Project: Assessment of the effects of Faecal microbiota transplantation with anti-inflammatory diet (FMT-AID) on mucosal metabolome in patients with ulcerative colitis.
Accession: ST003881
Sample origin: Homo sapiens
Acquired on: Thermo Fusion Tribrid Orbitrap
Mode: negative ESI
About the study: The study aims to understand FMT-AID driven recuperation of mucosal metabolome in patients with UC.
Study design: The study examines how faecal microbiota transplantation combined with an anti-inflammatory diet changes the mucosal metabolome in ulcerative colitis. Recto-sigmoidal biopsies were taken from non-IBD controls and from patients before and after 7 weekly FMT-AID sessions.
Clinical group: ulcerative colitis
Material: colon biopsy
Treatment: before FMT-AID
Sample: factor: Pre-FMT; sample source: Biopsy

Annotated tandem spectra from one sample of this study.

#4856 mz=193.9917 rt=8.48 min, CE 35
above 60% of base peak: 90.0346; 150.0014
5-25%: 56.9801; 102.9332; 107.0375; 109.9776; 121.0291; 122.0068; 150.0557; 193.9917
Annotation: Likely formula C8H5NO3S ([M-H]-, ion C8H4NO3S-). Confidence 0.97.
Peak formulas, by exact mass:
56.9801 = C2HS-
90.0346 = C6H4N-
122.0068 = C6H4NS-
150.0014 = C7H4NOS-
193.9917 = C8H4NO3S- (precursor)

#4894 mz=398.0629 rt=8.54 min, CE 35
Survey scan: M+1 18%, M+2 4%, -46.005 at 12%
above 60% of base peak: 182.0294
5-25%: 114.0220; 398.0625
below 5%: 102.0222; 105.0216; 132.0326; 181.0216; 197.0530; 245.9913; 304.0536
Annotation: Composition C16H14F2N3O5S-; not identified further. Class: Benzimidazoles. Confidence 0.99.
Peak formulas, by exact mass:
182.0294 = C5H9FNO3S-
398.0625 = C16H14F2N3O5S- (precursor)

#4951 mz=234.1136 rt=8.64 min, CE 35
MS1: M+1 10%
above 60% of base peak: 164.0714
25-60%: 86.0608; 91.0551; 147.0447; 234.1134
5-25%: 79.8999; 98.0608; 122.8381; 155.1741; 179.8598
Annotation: Composition C13H16NO3-; not identified further. Class: Carboxylic acids and derivatives. Confidence 1.00.
Peak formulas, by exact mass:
86.0608 = C4H8NO-
91.0551 = C7H7-
98.0608 = C5H8NO-
147.0447 = C9H7O2-
164.0714 = C9H10NO2-
234.1134 = C13H16NO3- (precursor)

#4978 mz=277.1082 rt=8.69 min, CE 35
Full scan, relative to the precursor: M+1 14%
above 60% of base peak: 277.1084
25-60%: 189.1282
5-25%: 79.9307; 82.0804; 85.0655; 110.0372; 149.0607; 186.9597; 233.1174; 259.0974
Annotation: Likely formula C15H18O5 ([M-H]-, ion C15H17O5-). Confidence 0.92.
Peak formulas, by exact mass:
85.0655 = C5H9O-
110.0372 = C6H6O2-•
149.0607 = C9H9O2-
189.1282 = C13H17O-
233.1174 = C14H17O3-
259.0974 = C15H15O4-
277.1084 = C15H17O5- (precursor)

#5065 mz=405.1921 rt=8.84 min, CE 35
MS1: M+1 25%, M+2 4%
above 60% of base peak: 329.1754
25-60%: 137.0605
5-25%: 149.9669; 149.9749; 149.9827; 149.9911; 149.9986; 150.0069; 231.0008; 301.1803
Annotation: Composition C22H29O7-; not identified further. Class: Steroids and steroid derivatives. Confidence 1.00.
Possible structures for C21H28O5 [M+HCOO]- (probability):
Cortisone, CC12CCC(=O)C=C1CCC1C2C(=O)CC2(C)C1CCC2(O)C(=O)CO, p=38%
CC12C(=O)CC(=O)C=C1CCC1C2CCC2(C)C1CCC2(O)C(=O)CO, p=19%
CC12C(=O)C=CCC1CCC1C2C(=O)CC2(C)C1CCC2(O)C(=O)CO, p=7%
none of these, p=36%
Peak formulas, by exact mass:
137.0605 = C8H9O2-
301.1803 = C19H25O3-
329.1754 = C20H25O4-

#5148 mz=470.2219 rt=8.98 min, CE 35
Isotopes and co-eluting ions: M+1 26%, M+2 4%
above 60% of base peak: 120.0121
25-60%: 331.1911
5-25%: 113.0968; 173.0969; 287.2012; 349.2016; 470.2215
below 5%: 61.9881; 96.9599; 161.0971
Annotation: Likely formula C23H37NO7S ([M-H]-, ion C23H36NO7S-). Confidence 0.95.
Peak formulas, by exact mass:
96.9599 = HO4S-
113.0968 = C7H13O-
120.0121 = C3H6NO2S-
161.0971 = C11H13O-
173.0969 = C12H13O-
287.2012 = C19H27O2-
331.1911 = C20H27O4-
349.2016 = C20H29O5-
470.2215 = C23H36NO7S- (precursor)

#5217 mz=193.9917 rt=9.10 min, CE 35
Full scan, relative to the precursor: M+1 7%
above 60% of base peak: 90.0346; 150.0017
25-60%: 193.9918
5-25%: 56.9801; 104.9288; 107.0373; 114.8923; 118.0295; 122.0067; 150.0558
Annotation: Likely formula C8H5NO3S ([M-H]-, ion C8H4NO3S-). Confidence 0.97.
Peak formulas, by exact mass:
56.9801 = C2HS-
90.0346 = C6H4N-
118.0295 = C7H4NO-
122.0067 = C6H4NS-
150.0017 = C7H4NOS-
193.9918 = C8H4NO3S- (precursor)

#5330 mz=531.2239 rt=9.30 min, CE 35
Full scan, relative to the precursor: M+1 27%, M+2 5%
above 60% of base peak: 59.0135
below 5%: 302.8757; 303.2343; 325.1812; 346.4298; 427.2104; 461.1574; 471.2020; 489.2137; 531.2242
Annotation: Likely formula C28H36O10 ([M-H]-, ion C28H35O10-). Confidence 0.99.
Possible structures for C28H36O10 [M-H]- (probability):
COC1(C)OC(C)(C)C2CC(=O)C3(C)C(CCC4(C)C(C5=CC(OC(C)=O)OC5=O)OC(=O)C5OC543)C21C, p=21%
CC(=O)OC1CC2C(C)(C)OC(=O)CC(O)C2(C)C2C(O)CC3(C)C(c4ccoc4)OC(=O)C4OC43C12C, p=9%
lucibufagin C, CC(=O)OC1CC2(O)CCC3C(C(O)C(=O)C4(C)C(c5ccc(=O)oc5)CCC34O)C2(C)CC1OC(C)=O, p=5%
Nomilinic acid, CC(=O)OC(CC(=O)O)C1(C)C(C(C)(C)O)CC(=O)C2(C)C1CCC1(C)C(c3ccoc3)OC(=O)C3OC312, p=4%
12alpha-Hydroxyamoorstatin, CC(=O)OC1CC(O)C23COC(O)C1(C)C2CC(O)C1(C)C3C(=O)C(O)C2(C)C(c3ccoc3)CC3OC321, p=3%
none of these, p=58%
Peak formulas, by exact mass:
59.0135 = C2H3O2-
531.2242 = C28H35O10- (precursor)
